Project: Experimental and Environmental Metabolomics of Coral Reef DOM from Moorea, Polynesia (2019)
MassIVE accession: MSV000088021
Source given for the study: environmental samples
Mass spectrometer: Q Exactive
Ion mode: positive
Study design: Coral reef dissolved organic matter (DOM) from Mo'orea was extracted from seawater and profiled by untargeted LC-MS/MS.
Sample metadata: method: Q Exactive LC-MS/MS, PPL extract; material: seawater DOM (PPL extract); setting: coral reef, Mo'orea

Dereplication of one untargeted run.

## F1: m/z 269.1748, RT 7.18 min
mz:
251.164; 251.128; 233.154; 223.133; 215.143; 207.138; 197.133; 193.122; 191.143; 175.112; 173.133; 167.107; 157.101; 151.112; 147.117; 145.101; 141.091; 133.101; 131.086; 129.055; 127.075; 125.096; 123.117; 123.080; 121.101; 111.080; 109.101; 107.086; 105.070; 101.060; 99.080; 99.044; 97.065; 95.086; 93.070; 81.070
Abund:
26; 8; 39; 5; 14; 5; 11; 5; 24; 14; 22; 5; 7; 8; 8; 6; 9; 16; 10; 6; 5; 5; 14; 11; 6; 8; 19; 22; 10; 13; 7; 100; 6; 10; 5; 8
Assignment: The ion is C15H25O4+. (p = 1.00).
Fragment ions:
81.070 C6H9+
93.070 C7H9+
95.086 C7H11+
97.065 C6H9O+
99.044 C5H7O2+
99.080 C6H11O+
101.060 C5H9O2+
105.070 C8H9+
107.086 C8H11+
109.101 C8H13+
111.080 C7H11O+
121.101 C9H13+
123.080 C8H11O+
123.117 C9H15+
125.096 C8H13O+
127.075 C7H11O2+
129.055 C6H9O3+
131.086 C10H11+
133.101 C10H13+
141.091 C8H13O2+
145.101 C11H13+
147.117 C11H15+
151.112 C10H15O+
157.101 C12H13+
167.107 C10H15O2+
173.133 C13H17+ (C2H8O4 lost)
175.112 C12H15O+ (C3H10O3 lost)
191.143 C13H19O+ (C2H6O3 lost)
193.122 C12H17O2+ (C3H8O2 lost)
197.133 C15H17+ (H8O4 lost)
207.138 C13H19O2+ (C2H6O2 lost)
215.143 C15H19O+ (3 H2O lost)
223.133 C13H19O3+ (C2H6O lost)
233.154 C15H21O2+ (2 H2O lost)
251.164 C15H23O3+ (H2O lost)

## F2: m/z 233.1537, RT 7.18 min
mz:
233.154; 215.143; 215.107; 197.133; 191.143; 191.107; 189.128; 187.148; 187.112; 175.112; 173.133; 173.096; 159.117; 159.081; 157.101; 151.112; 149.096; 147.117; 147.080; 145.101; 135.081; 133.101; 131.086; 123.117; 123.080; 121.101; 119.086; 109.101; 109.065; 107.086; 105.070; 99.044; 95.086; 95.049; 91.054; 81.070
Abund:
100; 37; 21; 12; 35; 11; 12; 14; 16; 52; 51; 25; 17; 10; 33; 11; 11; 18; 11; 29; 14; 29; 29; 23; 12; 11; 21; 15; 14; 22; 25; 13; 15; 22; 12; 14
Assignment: The ion is C15H21O2+. (p = 1.00).
Fragment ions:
81.070 C6H9+
91.054 C7H7+
95.049 C6H7O+
95.086 C7H11+
99.044 C5H7O2+
105.070 C8H9+
107.086 C8H11+
109.065 C7H9O+
109.101 C8H13+
119.086 C9H11+
121.101 C9H13+
123.080 C8H11O+
123.117 C9H15+
131.086 C10H11+
133.101 C10H13+
135.081 C9H11O+ (C6H10O lost)
145.101 C11H13+ (C4H8O2 lost)
147.080 C10H11O+ (C5H10O lost)
147.117 C11H15+ (C4H6O2 lost)
149.096 C10H13O+ (C5H8O lost)
151.112 C10H15O+ (C5H6O lost)
157.101 C12H13+ (C3H8O2 lost)
159.081 C11H11O+ (C4H10O lost)
159.117 C12H15+ (C3H6O2 lost)
173.096 C12H13O+ (C3H8O lost)
173.133 C13H17+ (C2H4O2 lost)
175.112 C12H15O+ (C3H6O lost)
187.112 C13H15O+ (C2H6O lost)
187.148 C14H19+ (CH2O2 lost)
189.128 C13H17O+ (C2H4O lost)
191.107 C12H15O2+ (C3H6 lost)
191.143 C13H19O+ (C2H2O lost)
197.133 C15H17+ (2 H2O lost)
215.143 C15H19O+ (H2O lost)
233.154 C15H21O2+ (precursor)

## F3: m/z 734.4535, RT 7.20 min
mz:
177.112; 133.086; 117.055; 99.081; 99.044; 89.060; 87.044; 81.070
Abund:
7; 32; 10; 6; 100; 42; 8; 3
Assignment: Likely formula C33H64O16 ([M+NH4]+, ion C33H68NO16+). (p = 0.96).
Fragment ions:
87.044 C4H7O2+
89.060 C4H9O2+
99.044 C5H7O2+
99.081 C6H11O+
117.055 C5H9O3+
133.086 C6H13O3+
177.112 C8H17O4+

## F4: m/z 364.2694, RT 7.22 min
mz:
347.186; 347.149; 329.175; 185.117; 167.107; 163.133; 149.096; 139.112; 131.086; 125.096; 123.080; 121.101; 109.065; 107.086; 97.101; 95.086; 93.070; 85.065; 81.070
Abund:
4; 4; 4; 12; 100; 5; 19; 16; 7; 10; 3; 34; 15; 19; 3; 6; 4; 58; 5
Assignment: Likely formula C18H34O6 ([M+NH4]+, ion C18H38NO6+). (p = 0.99).
Fragment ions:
81.070 C6H9+
85.065 C5H9O+
93.070 C7H9+
95.086 C7H11+
107.086 C8H11+
109.065 C7H9O+
121.101 C9H13+
125.096 C8H13O+
131.086 C10H11+
139.112 C9H15O+
149.096 C10H13O+
163.133 C8H19O3+
167.107 C10H15O2+
185.117 C10H17O3+

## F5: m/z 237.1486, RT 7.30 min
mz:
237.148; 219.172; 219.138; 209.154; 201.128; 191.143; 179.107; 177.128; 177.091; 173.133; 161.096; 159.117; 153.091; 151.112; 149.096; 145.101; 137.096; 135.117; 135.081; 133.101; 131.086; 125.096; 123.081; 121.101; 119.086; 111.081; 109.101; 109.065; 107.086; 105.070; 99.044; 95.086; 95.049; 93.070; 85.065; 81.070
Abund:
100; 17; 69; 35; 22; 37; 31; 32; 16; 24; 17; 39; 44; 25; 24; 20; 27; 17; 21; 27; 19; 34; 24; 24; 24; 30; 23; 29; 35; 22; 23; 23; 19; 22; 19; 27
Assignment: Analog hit: Dihydroartemisinin | CC1CCC2C(C)C(O)OC3OC4(C)CCC1C32OO4 | [M+H-2H2O]+ | delta -12.0000 | -C. Ion formula C14H21O3+. Treat the relationship as a lead only.
Fragment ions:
81.070 C6H9+
85.065 C5H9O+
93.070 C7H9+
95.049 C6H7O+
95.086 C7H11+
105.070 C8H9+
107.086 C8H11+
109.065 C7H9O+
109.101 C8H13+
111.081 C7H11O+
119.086 C9H11+
121.101 C9H13+
123.081 C8H11O+
131.086 C10H11+
133.101 C10H13+
135.081 C9H11O+
135.117 C10H15+
137.096 C9H13O+
145.101 C11H13+ (C3H8O3 lost)
149.096 C10H13O+ (C4H8O2 lost)
151.112 C10H15O+ (C4H6O2 lost)
159.117 C12H15+ (C2H6O3 lost)
161.096 C11H13O+ (C3H8O2 lost)
173.133 C13H17+ (CH2O2 + H2O lost)
177.128 C12H17O+ (C2H4O2 lost)
179.107 C11H15O2+ (C3H6O lost)
191.143 C13H19O+ (CH2O2 lost)
201.128 C14H17O+ (2 H2O lost)
209.154 C13H21O2+ (CO lost)
219.138 C14H19O2+ (H2O lost)
237.148 C14H21O3+ (precursor)

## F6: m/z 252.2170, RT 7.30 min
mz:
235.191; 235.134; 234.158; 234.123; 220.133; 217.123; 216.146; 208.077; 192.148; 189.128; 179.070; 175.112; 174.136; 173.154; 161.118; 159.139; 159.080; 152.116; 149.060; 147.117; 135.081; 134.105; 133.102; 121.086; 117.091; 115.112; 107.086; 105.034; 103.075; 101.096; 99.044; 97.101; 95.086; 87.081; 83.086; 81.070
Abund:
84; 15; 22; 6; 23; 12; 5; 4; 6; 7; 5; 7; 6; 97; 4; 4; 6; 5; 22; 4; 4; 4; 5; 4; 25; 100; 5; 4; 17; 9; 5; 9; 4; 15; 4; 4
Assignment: Likely formula C12H26O4 ([M+NH4]+, ion C12H30NO4+). (p = 0.99).
Fragment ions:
81.070 C6H9+
83.086 C6H11+
87.081 C5H11O+
95.086 C7H11+
97.101 C7H13+
99.044 C5H7O2+
101.096 C6H13O+
103.075 C5H11O2+
107.086 C8H11+
115.112 C7H15O+
117.091 C6H13O2+
121.086 C5H13O3+
133.102 C10H13+
159.139 C9H19O2+ (C3H11NO2 lost)
173.154 C10H21O2+ (C2H9NO2 lost)
235.191 C12H27O4+ (NH3 lost)

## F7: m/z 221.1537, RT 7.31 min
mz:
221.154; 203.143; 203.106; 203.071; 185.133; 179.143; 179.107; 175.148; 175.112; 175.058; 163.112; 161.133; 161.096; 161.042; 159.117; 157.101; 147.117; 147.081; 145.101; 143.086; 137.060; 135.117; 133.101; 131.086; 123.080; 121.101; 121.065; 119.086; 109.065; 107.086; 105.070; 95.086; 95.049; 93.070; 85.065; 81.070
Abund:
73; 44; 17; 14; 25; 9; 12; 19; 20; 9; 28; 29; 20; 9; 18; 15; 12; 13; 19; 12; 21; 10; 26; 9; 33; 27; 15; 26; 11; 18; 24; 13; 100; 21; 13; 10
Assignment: The ion is C14H21O2+. (p = 1.00).
Fragment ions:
81.070 C6H9+
85.065 C5H9O+
93.070 C7H9+
95.049 C6H7O+
95.086 C7H11+
105.070 C8H9+
107.086 C8H11+
109.065 C7H9O+
119.086 C9H11+
121.065 C8H9O+
121.101 C9H13+
123.080 C8H11O+ (C6H10O lost)
131.086 C10H11+ (C4H10O2 lost)
133.101 C10H13+ (C4H8O2 lost)
135.117 C10H15+ (C4H6O2 lost)
137.060 C8H9O2+ (C6H12 lost)
143.086 C11H11+ (C3H10O2 lost)
145.101 C11H13+ (C3H8O2 lost)
147.081 C10H11O+ (C4H10O lost)
147.117 C11H15+ (C3H6O2 lost)
157.101 C12H13+ (C2H8O2 lost)
159.117 C12H15+ (C2H6O2 lost)
161.096 C11H13O+ (C3H8O lost)
161.133 C12H17+ (C2H4O2 lost)
163.112 C11H15O+ (C3H6O lost)
175.112 C12H15O+ (C2H6O lost)
175.148 C13H19+ (CH2O2 lost)
179.107 C11H15O2+ (C3H6 lost)
179.143 C12H19O+ (C2H2O lost)
185.133 C14H17+ (2 H2O lost)
203.143 C14H19O+ (H2O lost)
221.154 C14H21O2+ (precursor)

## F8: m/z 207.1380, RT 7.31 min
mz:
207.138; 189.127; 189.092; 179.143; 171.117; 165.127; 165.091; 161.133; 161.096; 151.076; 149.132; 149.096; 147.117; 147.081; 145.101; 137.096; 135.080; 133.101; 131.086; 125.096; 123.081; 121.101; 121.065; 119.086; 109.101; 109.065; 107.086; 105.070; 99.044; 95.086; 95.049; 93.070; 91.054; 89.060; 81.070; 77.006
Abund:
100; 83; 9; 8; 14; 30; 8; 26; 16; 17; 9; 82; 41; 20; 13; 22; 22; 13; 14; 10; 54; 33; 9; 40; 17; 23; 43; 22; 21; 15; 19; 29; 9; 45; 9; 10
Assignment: The ion is C13H19O2+. (p = 1.00).
Fragment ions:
81.070 C6H9+
91.054 C7H7+
93.070 C7H9+
95.049 C6H7O+
95.086 C7H11+
99.044 C5H7O2+
105.070 C8H9+
107.086 C8H11+
109.065 C7H9O+ (C6H10O lost)
109.101 C8H13+ (C5H6O2 lost)
119.086 C9H11+ (C4H8O2 lost)
121.065 C8H9O+ (C5H10O lost)
121.101 C9H13+ (C4H6O2 lost)
123.081 C8H11O+ (C5H8O lost)
125.096 C8H13O+ (C5H6O lost)
131.086 C10H11+ (C3H8O2 lost)
133.101 C10H13+ (C3H6O2 lost)
135.080 C9H11O+ (C4H8O lost)
137.096 C9H13O+ (C4H6O lost)
145.101 C11H13+ (C2H6O2 lost)
147.081 C10H11O+ (C3H8O lost)
147.117 C11H15+ (C2H4O2 lost)
149.096 C10H13O+ (C3H6O lost)
149.132 C11H17+ (C2H2O2 lost)
151.076 C9H11O2+ (C4H8 lost)
161.096 C11H13O+ (C2H6O lost)
161.133 C12H17+ (CH2O2 lost)
165.091 C10H13O2+ (C3H6 lost)
165.127 C11H17O+ (C2H2O lost)
171.117 C13H15+ (2 H2O lost)
179.143 C12H19O+ (CO lost)
189.127 C13H17O+ (H2O lost)
207.138 C13H19O2+ (precursor)

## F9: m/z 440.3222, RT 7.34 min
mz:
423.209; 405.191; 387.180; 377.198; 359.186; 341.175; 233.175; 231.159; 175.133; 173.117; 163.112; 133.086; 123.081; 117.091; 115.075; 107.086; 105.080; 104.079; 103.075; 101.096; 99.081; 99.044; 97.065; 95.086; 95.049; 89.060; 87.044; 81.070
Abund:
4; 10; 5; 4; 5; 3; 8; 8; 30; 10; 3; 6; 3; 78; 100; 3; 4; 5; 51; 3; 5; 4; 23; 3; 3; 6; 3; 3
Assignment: Likely formula C21H42O8 ([M+NH4]+, ion C21H46NO8+). (p = 0.97).
Fragment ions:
89.060 C4H9O2+
97.065 C6H9O+
99.081 C6H11O+
103.075 C5H11O2+
115.075 C6H11O2+
117.091 C6H13O2+
133.086 C6H13O3+
173.117 C9H17O3+
175.133 C9H19O3+
231.159 C12H23O4+
233.175 C12H25O4+

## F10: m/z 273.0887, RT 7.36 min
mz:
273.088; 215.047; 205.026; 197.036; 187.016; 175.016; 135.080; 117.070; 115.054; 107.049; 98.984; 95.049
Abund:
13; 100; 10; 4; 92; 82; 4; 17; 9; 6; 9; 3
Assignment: The ion is C14H18KO3+. This ion alone may not settle the call. (p = 0.94).
Fragment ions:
98.984 C2H4KO2+
107.049 C7H7O+
115.054 C9H7+
117.070 C9H9+
175.016 C8H8KO2+ (C6H10O lost)
187.016 C9H8KO2+ (C5H10O lost)
197.036 C11H10KO+ (C3H8O2 lost)
205.026 C9H10KO3+ (C5H8 lost)
215.047 C11H12KO2+ (C3H6O lost)
273.088 C14H18KO3+ (precursor)

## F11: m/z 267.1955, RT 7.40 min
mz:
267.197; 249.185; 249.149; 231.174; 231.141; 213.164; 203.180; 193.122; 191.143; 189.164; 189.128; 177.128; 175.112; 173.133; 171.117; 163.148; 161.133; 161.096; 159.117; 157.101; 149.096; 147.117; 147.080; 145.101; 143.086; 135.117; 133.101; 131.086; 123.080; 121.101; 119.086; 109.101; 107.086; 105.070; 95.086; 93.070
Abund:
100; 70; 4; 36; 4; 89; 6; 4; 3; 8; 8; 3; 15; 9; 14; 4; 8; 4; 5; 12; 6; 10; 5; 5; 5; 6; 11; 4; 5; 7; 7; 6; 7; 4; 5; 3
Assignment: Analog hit: aphidicolin | CC1(CO)C(O)CCC2(C)C1CCC1CC3CC12CCC3(O)CO | [M+H-H2O]+ | delta -54.0470 | -C4H6. Ion formula C16H27O3+. The scaffold is a hypothesis.
Fragment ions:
93.070 C7H9+
95.086 C7H11+
105.070 C8H9+
107.086 C8H11+
109.101 C8H13+
119.086 C9H11+
121.101 C9H13+
131.086 C10H11+
133.101 C10H13+
135.117 C10H15+
143.086 C11H11+
145.101 C11H13+
147.117 C11H15+
149.096 C10H13O+
161.133 C12H17+
171.117 C13H15+ (C3H12O3 lost)
173.133 C13H17+ (C3H10O3 lost)
189.128 C13H17O+ (C3H10O2 lost)
203.180 C15H23+ (CH2O2 + H2O lost)
213.164 C16H21+ (3 H2O lost)
231.174 C16H23O+ (2 H2O lost)
249.185 C16H25O2+ (H2O lost)
267.197 C16H27O3+ (precursor)

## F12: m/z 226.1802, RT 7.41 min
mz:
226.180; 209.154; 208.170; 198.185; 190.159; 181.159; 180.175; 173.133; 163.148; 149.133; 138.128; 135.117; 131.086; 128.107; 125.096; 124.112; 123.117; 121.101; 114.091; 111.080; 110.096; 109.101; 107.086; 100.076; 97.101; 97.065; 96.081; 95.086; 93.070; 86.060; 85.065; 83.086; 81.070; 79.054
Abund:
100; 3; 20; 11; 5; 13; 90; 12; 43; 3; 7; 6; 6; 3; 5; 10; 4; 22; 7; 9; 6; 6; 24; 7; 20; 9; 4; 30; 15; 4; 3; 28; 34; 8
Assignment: Level 3: related to the [M+H-H2O]+ ion of Brassylic acid, O=C(O)CCCCCCCCCCCC(=O)O, with +HN -O (-0.9840 Da). Ion formula C13H24NO2+. Suggests O replaced by NH (such as acid to amide). The scaffold is a hypothesis.
Fragment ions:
79.054 C6H7+
81.070 C6H9+
83.086 C6H11+
85.065 C5H9O+
93.070 C7H9+
95.086 C7H11+
96.081 C6H10N+
97.065 C6H9O+
97.101 C7H13+
100.076 C5H10NO+
107.086 C8H11+
109.101 C8H13+
110.096 C7H12N+
111.080 C7H11O+
114.091 C6H12NO+
121.101 C9H13+
123.117 C9H15+
124.112 C8H14N+
125.096 C8H13O+
128.107 C7H14NO+ (C6H10O lost)
131.086 C10H11+ (C3H13NO2 lost)
135.117 C10H15+ (C3H9NO2 lost)
138.128 C9H16N+ (C4H8O2 lost)
149.133 C11H17+ (C2H7NO2 lost)
163.148 C12H19+ (CH5NO2 lost)
173.133 C13H17+ (2 H2O + NH3 lost)
180.175 C12H22N+ (CH2O2 lost)
181.159 C12H21O+ (CH3NO lost)
190.159 C13H20N+ (2 H2O lost)
208.170 C13H22NO+ (H2O lost)
209.154 C13H21O2+ (NH3 lost)
226.180 C13H24NO2+ (precursor)
